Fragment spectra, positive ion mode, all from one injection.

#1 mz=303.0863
187.0755 <6> = C12H11O2+
215.0703 <7> = C13H11O3+ (loss of C3H4O3)
231.0653 <12> = C13H11O4+ (loss of C3H4O2)
243.0653 <100> = C14H11O4+ (loss of C2H4O2)
244.0686 <9>
257.0445 <4> = C14H9O5+ (loss of C2H6O)
261.0758 <12> = C14H13O5+ (loss of C2H2O)
Annotation: The ion is C16H15O6+. RT = 4.2 min

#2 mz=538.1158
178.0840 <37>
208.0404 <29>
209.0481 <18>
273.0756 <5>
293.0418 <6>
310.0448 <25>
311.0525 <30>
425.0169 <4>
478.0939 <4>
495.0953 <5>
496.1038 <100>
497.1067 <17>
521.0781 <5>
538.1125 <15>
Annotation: Not annotated. RT = 4.2 min

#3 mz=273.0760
199.0753 <6> = C13H11O2+ (loss of C2H2O3)
203.0701 <2>
213.0544 <1>
217.0860 <2> = C13H13O3+ (loss of C2O2)
227.0703 <16> = C14H11O3+ (loss of CH2O2)
228.0738 <1>
231.0652 <3> = C13H11O4+ (loss of C2H2O)
241.0494 <2>
245.0809 <12> = C14H13O4+ (loss of CO)
255.0652 <48> = C15H11O4+ (loss of H2O)
256.0687 <4>
258.0522 <2>
273.0757 <100> = C15H13O5+ (precursor)
Annotation: The ion is C15H13O5+. RT = 4.2 min

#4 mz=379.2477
95.0492 <66> = C6H7O+
109.1012 <54> = C8H13+
119.0855 <41> = C9H11+
121.1012 <65> = C9H13+
123.0441 <100> = C7H7O2+
133.1012 <28> = C10H13+
145.1012 <28> = C11H13+
147.1168 <34> = C11H15+
155.0703 <56> = C8H11O3+
187.1482 <44> = C14H19+
189.1638 <99> = C14H21+
311.2006 <37> = C21H27O2+ (loss of CH8O3)
343.2265 <96> = C22H31O3+ (loss of 2 H2O)
361.2375 <83> = C22H33O4+ (loss of H2O)
Annotation: The ion is C22H35O5+. RT = 4.6 min

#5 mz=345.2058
95.0492 <33> = C6H7O+
107.0855 <36> = C8H11+
123.0441 <36> = C7H7O2+
141.0546 <30> = C7H9O3+
145.1012 <76> = C11H13+
147.1168 <47> = C11H15+
186.1126 <63>
187.1482 <72> = C14H19+
203.1050 <27>
204.1077 <29>
287.1642 <35> = C18H23O3+ (loss of C3H6O)
309.1845 <31> = C21H25O2+ (loss of 2 H2O)
327.1955 <100> = C21H27O3+ (loss of H2O)
345.2056 <72> = C21H29O4+ (precursor)
Annotation: The ion is C21H29O4+. RT = 4.1 min

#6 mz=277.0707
175.0753 <6> = C11H11O2+
177.0911 <8> = C11H13O2+ (loss of C3O4)
203.0703 <37> = C12H11O3+ (loss of C2H2O3)
204.0738 <3>
205.0859 <8> = C12H13O3+ (loss of C2O3)
217.0500 <3>
217.0857 <3>
231.0652 <84> = C13H11O4+ (loss of CH2O2)
232.0686 <7>
233.0807 <6> = C13H13O4+ (loss of CO2)
258.0839 <2>
259.0602 <100> = C14H11O5+ (loss of H2O)
260.0635 <8>
277.0707 <10> = C14H13O6+ (precursor)
Annotation: The ion is C14H13O6+. RT = 4.5 min

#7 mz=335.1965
86.0964 <15> = C5H12N+
128.1070 <17> = C7H14NO+
134.0964 <83> = C9H12N+
135.0999 <4>
156.1019 <4>
180.1019 <100> = C10H14NO2+
181.1054 <6>
317.1858 <2>
Annotation: Ion C18H27N2O4+, likely [M+H]+ of C18H26N2O4; structure open. RT = 4.4 min.
Chance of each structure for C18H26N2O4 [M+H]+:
  Simplicilliumtide H, CCC(C)C(NC(C)=O)C(=O)N(C)C(Cc1ccccc1)C(=O)O (0.24)
  CC(=O)NC(CC(C)C)C(=O)N(C)C(Cc1ccccc1)C(=O)O (in silico) (0.06)
  other (0.70)

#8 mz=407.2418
109.0995 <58>
119.0838 <24>
121.0994 <16>
123.0423 <25>
133.1012 <19> = C10H13+
141.0546 <19> = C7H9O3+
147.1167 <28> = C11H15+
187.1482 <17> = C14H19+
189.1638 <46> = C14H21+
293.1898 <18> = C21H25O+
311.2004 <36> = C21H27O2+ (loss of C2H8O4)
329.2110 <100> = C21H29O3+ (loss of C2H6O3)
347.2216 <19> = C21H31O4+ (loss of C2H4O2)
389.2350 <17>
Annotation: Ion C23H35O6+, likely [M+H]+ of C23H34O6; structure open. RT = 4.5 min

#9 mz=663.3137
163.0365 <9> = C7H8NaO3+
203.1043 <22> = C11H16NaO2+
343.1513 <100> = C18H24NaO5+
344.1547 <11>
Annotation: The ion is C36H48NaO10+. RT = 4.5 min

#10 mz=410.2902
109.1013 <14> = C8H13+
119.0856 <12> = C9H11+
121.1012 <13> = C9H13+
123.0441 <14> = C7H7O2+
141.0546 <14> = C7H9O3+
147.1168 <15> = C11H15+
187.1482 <12> = C14H19+
189.1638 <39> = C14H21+
221.1170 <14> = C13H17O3+
311.2003 <21> = C21H27O2+ (loss of C2H13NO3)
329.2110 <85> = C21H29O3+ (loss of C2H11NO2)
347.2214 <100> = C21H31O4+ (loss of C2H9NO)
348.2247 <13>
365.2321 <25> = C21H33O5+ (loss of C2H7N)
Annotation: Ion C23H40NO5+, likely [M+NH4]+ of C23H36O5; structure open. RT = 4.5 min

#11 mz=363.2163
95.0491 <16> = C6H7O+
123.0441 <31> = C7H7O2+
137.0598 <14> = C8H9O2+
141.0547 <27> = C7H9O3+
145.1012 <22> = C11H13+
147.1169 <44> = C11H15+
150.0913 <27>
168.1019 <27>
179.0703 <35> = C10H11O3+
187.1482 <16> = C14H19+
197.0809 <100> = C10H13O4+
319.1525 <14>
327.1951 <26> = C21H27O3+ (loss of 2 H2O)
345.2059 <18> = C21H29O4+ (loss of H2O)
Annotation: Ion C21H31O5+, likely [M+H]+ of C21H30O5; structure open. RT = 4.0 min

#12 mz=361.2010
95.0492 <32> = C6H7O+
107.0856 <24> = C8H11+
123.0441 <59> = C7H7O2+
141.0547 <65> = C7H9O3+
145.1012 <68> = C11H13+
151.0753 <21> = C9H11O2+
161.0597 <34> = C10H9O2+
169.0496 <46> = C8H9O4+
177.0911 <37> = C11H13O2+
179.0703 <100> = C10H11O3+
231.0651 <24> = C13H11O4+
321.0604 <21>
343.1901 <21> = C21H27O4+ (loss of H2O)
361.2007 <44> = C21H29O5+ (precursor)
Annotation: The ion is C21H29O5+. RT = 4.3 min

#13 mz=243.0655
155.0490 <2> = C11H7O+ (loss of C3H4O3)
156.0570 <2>
159.0805 <2> = C11H11O+ (loss of C3O3)
167.0493 <2> = C12H7O+ (loss of C2H4O3)
169.0648 <2> = C12H9O+ (loss of C2H2O3)
172.0518 <2>
183.0442 <4> = C12H7O2+ (loss of C2H4O2)
184.0519 <7> = C12H8O2+•
187.0754 <25> = C12H11O2+ (loss of C2O2)
188.0787 <2>
200.0468 <3> = C12H8O3+•
215.0703 <19> = C13H11O3+ (loss of CO)
216.0739 <1>
243.0652 <100> = C14H11O4+ (precursor)
Annotation: The ion is C14H11O4+. RT = 4.2 min

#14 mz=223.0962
58.0654 <9>
111.0441 <6> = C6H7O2+
119.0492 <10> = C8H7O+
145.1012 <8> = C11H13+ (loss of CH2O4)
147.0441 <5> = C9H7O2+ (loss of C3H8O2)
150.0913 <10>
177.0911 <11> = C11H13O2+ (loss of CH2O2)
178.0862 <19>
178.1223 <10>
181.0859 <17> = C10H13O3+ (loss of C2H2O)
190.0625 <9>
205.0860 <100> = C12H13O3+ (loss of H2O)
206.0895 <8>
223.0963 <55> = C12H15O4+ (precursor)
Annotation: Ion C12H15O4+, likely [M+H]+ of C12H14O4; structure open. RT = 4.1 min

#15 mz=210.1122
112.0393 <18> = C5H6NO2+ (loss of C6H10O)
150.0550 <5> = C8H8NO2+ (loss of C3H8O)
150.0912 <3>
154.0499 <100> = C7H8NO3+ (loss of C4H8)
155.0533 <4>
168.0655 <12> = C8H10NO3+ (loss of C3H6)
182.0813 <2>
210.1124 <10> = C11H16NO3+ (precursor)
Annotation: The ion is C11H16NO3+. RT = 4.1 min

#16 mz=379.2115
107.0855 <31> = C8H11+
119.0856 <43> = C9H11+
121.1012 <34> = C9H13+
123.0441 <100> = C7H7O2+
147.1168 <44> = C11H15+
175.1482 <47> = C13H19+
203.1431 <39> = C14H19O+
221.1534 <61> = C14H21O2+
297.1848 <32> = C20H25O2+ (loss of CH6O4)
315.1954 <31> = C20H27O3+ (loss of CH2O2 + H2O)
325.1797 <46> = C21H25O3+ (loss of 3 H2O)
343.1902 <94> = C21H27O4+ (loss of 2 H2O)
361.2003 <73> = C21H29O5+ (loss of H2O)
379.2089 <53> = C21H31O6+ (precursor)
Annotation: Ion C21H31O6+, likely [M+H]+ of C21H30O6; structure open. RT = 4.5 min

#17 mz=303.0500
87.0441 <5>
90.0550 <23>
95.0855 <6>
97.1012 <13>
113.0597 <8>
125.0961 <19>
167.1430 <23>
203.0703 <8> = C12H11O3+ (loss of C3O4)
231.0651 <100> = C13H11O4+ (loss of C2O3)
232.0685 <8>
257.0444 <34> = C14H9O5+ (loss of CH2O2)
259.0601 <8> = C14H11O5+ (loss of CO2)
275.0573 <10>
303.0503 <74> = C15H11O7+ (precursor)
Annotation: The ion is C15H11O7+. RT = 4.2 min

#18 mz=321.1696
95.0491 <24> = C6H7O+
121.1012 <33> = C9H13+
123.0440 <53> = C7H7O2+
141.0546 <29> = C7H9O3+
145.1012 <29> = C11H13+
161.0961 <29> = C11H13O+
163.1117 <100> = C11H15O+
181.1223 <59> = C11H17O2+
239.1431 <23> = C17H19O+ (loss of CH6O4)
257.1536 <33> = C17H21O2+ (loss of CH2O2 + H2O)
267.1380 <54> = C18H19O2+ (loss of 3 H2O)
285.1485 <72> = C18H21O3+ (loss of 2 H2O)
303.1590 <80> = C18H23O4+ (loss of H2O)
321.1694 <100> = C18H25O5+ (precursor)
Annotation: The ion is C18H25O5+. RT = 4.5 min

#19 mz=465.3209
67.0544 <18> = C5H7+
85.0648 <80> = C5H9O+
113.0597 <72> = C6H9O2+
143.1067 <28> = C8H15O2+
251.1795 <60> = C19H23+
269.1901 <73>
281.2262 <40>
287.2005 <48> = C19H27O2+
299.2365 <26> = C21H31O+
393.2786 <51> = C27H37O2+ (loss of H8O4)
411.2890 <55> = C27H39O3+ (loss of 3 H2O)
429.2995 <73> = C27H41O4+ (loss of 2 H2O)
447.3096 <58> = C27H43O5+ (loss of H2O)
465.3195 <100> = C27H45O6+ (precursor)
Annotation: The ion is C27H45O6+. RT = 4.4 min

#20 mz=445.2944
121.0648 <5> = C8H9O+
123.0804 <7> = C8H11O+
203.1432 <7> = C14H19O+
219.1743 <7> = C15H23O+
229.1586 <4> = C16H21O+
295.2054 <4> = C21H27O+
313.2162 <24> = C21H29O2+
341.2109 <6> = C22H29O3+
391.2628 <17> = C27H35O2+ (loss of 3 H2O)
409.2735 <100> = C27H37O3+ (loss of 2 H2O)
410.2769 <18>
427.2840 <45> = C27H39O4+ (loss of H2O)
428.2874 <8>
445.2945 <49> = C27H41O5+ (precursor)
Annotation: The ion is C27H41O5+. RT = 4.5 min

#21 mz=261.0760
173.0962 <5> = C12H13O+ (loss of C2O4)
177.0911 <6> = C11H13O2+ (loss of C3O3)
184.0518 <3>
187.0754 <17> = C12H11O2+ (loss of C2H2O3)
199.0754 <4> = C13H11O2+ (loss of CH2O3)
205.0861 <7> = C12H13O3+ (loss of C2O2)
215.0703 <17> = C13H11O3+ (loss of CH2O2)
217.0859 <36> = C13H13O3+ (loss of CO2)
219.0650 <4> = C12H11O4+ (loss of C2H2O)
233.0810 <17> = C13H13O4+ (loss of CO)
243.0652 <43> = C14H11O4+ (loss of H2O)
243.1372 <4>
244.0687 <3>
261.0759 <100> = C14H13O5+ (precursor)
Annotation: Ion C14H13O5+, likely [M+H]+ of C14H12O5; structure open. RT = 4.2 min

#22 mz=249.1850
67.0544 <19> = C5H7+
93.0699 <21> = C7H9+
95.0856 <38> = C7H11+
105.0700 <18> = C8H9+
109.1013 <66> = C8H13+
119.0856 <24> = C9H11+
121.0649 <19> = C8H9O+
133.1013 <21> = C10H13+
139.0754 <14> = C8H11O2+
189.1639 <100> = C14H21+ (loss of C2H4O2)
213.1638 <16> = C16H21+ (loss of 2 H2O)
231.1380 <14>
231.1743 <25> = C16H23O+ (loss of H2O)
249.1850 <89> = C16H25O2+ (precursor)
Annotation: The ion is C16H25O2+. RT = 4.3 min

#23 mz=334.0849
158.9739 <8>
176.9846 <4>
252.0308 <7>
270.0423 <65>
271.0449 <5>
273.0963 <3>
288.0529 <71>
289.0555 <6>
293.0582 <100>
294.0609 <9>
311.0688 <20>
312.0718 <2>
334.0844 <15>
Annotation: No annotation. RT = 4.1 min

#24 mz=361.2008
95.0492 <40> = C6H7O+
95.0855 <30> = C7H11+
123.0441 <83> = C7H7O2+
141.0547 <29> = C7H9O3+
145.1011 <26> = C11H13+
147.1169 <29> = C11H15+
203.1431 <47> = C14H19O+
279.1742 <25> = C20H23O+ (loss of CH6O4)
297.1846 <46> = C20H25O2+ (loss of CH2O2 + H2O)
307.1693 <23> = C21H23O2+ (loss of 3 H2O)
315.1952 <44> = C20H27O3+ (loss of CH2O2)
325.1797 <65> = C21H25O3+ (loss of 2 H2O)
343.1903 <100> = C21H27O4+ (loss of H2O)
361.2007 <40> = C21H29O5+ (precursor)
Annotation: The ion is C21H29O5+. RT = 4.6 min

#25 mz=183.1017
123.0440 <17> = C7H7O2+ (loss of C3H8O)
125.0597 <2> = C7H9O2+ (loss of C3H6O)
139.0754 <3> = C8H11O2+ (loss of C2H4O)
141.0546 <100> = C7H9O3+ (loss of C3H6)
142.0581 <5>
165.0910 <16> = C10H13O2+ (loss of H2O)
183.1016 <43> = C10H15O3+ (precursor)
Annotation: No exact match. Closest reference: 2-Methyl-5-(prop-1-en-2-yl)cyclohex-3-enone, C=C(C)C1C=CC(C)C(=O)C1 ([M+H]+ 151.1117), shifted by +31.9898 (+O2). 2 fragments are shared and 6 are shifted. Likely C10H14O3, observed as [M+H]+. Likely change: two more oxygens. The scaffold is a hypothesis. RT = 4.7 min

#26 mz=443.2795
85.0660 <10>
86.0976 <15>
121.0649 <9> = C8H9O+
123.0805 <13> = C8H11O+
283.1696 <12> = C19H23O2+
311.2006 <34> = C21H27O2+
313.0709 <18>
329.2113 <9> = C21H29O3+
389.2476 <23> = C27H33O2+ (loss of 3 H2O)
407.2581 <100> = C27H35O3+ (loss of 2 H2O)
408.2612 <18>
425.2686 <78> = C27H37O4+ (loss of H2O)
426.2719 <14>
443.2789 <77> = C27H39O5+ (precursor)
Annotation: The ion is best explained as C27H39O5+. RT = 4.3 min

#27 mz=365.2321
95.0492 <22> = C6H7O+
109.1012 <25> = C8H13+
119.0856 <25> = C9H11+
121.1012 <28> = C9H13+
123.0441 <42> = C7H7O2+
141.0547 <31> = C7H9O3+
145.1012 <17> = C11H13+
147.1169 <24> = C11H15+
187.1482 <19> = C14H19+
189.1639 <56> = C14H21+
221.1171 <24> = C13H17O3+
311.2005 <30> = C21H27O2+ (loss of 3 H2O)
329.2111 <100> = C21H29O3+ (loss of 2 H2O)
347.2215 <66> = C21H31O4+ (loss of H2O)
Annotation: The ion is C21H33O5+. RT = 4.6 min

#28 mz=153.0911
55.0182 <11> = C3H3O+ (loss of C6H10O)
79.0543 <6> = C6H7+ (loss of C3H6O2)
83.0492 <4> = C5H7O+ (loss of C4H6O)
93.0699 <16> = C7H9+ (loss of C2H4O2)
97.0285 <13> = C5H5O2+ (loss of C4H8)
107.0856 <19> = C8H11+ (loss of CH2O2)
110.0602 <8>
111.0442 <10> = C6H7O2+ (loss of C3H6)
111.0805 <41> = C7H11O+ (loss of C2H2O)
112.0394 <9>
115.0390 <16>
125.0962 <26> = C8H13O+ (loss of CO)
135.0805 <41> = C9H11O+ (loss of H2O)
153.0910 <100> = C9H13O2+ (precursor)
Annotation: The ion is C9H13O2+. RT = 4.1 min

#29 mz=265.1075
83.0492 <15> = C5H7O+
93.0699 <13> = C7H9+
139.0391 <58> = C7H7O3+
139.0754 <27> = C8H11O2+
168.0782 <46> = C9H12O3+•
179.0340 <28> = C9H7O4+ (loss of C5H10O)
191.0704 <17> = C11H11O3+ (loss of C3H6O2)
197.0446 <55> = C9H9O5+ (loss of C5H8)
203.0704 <19> = C12H11O3+ (loss of C2H6O2)
203.1068 <53> = C13H15O2+ (loss of CH2O3)
219.0653 <28> = C12H11O4+ (loss of C2H6O)
247.0965 <78> = C14H15O4+ (loss of H2O)
247.1691 <28>
265.1070 <100> = C14H17O5+ (precursor)
Annotation: The ion is C14H17O5+. RT = 4.3 min

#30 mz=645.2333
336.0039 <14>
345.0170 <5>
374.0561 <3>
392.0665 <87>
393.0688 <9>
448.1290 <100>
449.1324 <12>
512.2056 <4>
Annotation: Unassigned. RT = 4.5 min

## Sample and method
Source: Alternaria
Mass spectrometer: Q Exactive
Method: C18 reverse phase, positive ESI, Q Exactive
Extract: ethyl acetate
Material: fungal culture extract
Time: 3 weeks
Title: Chemical and Genetic Fungal Diversity
Accession: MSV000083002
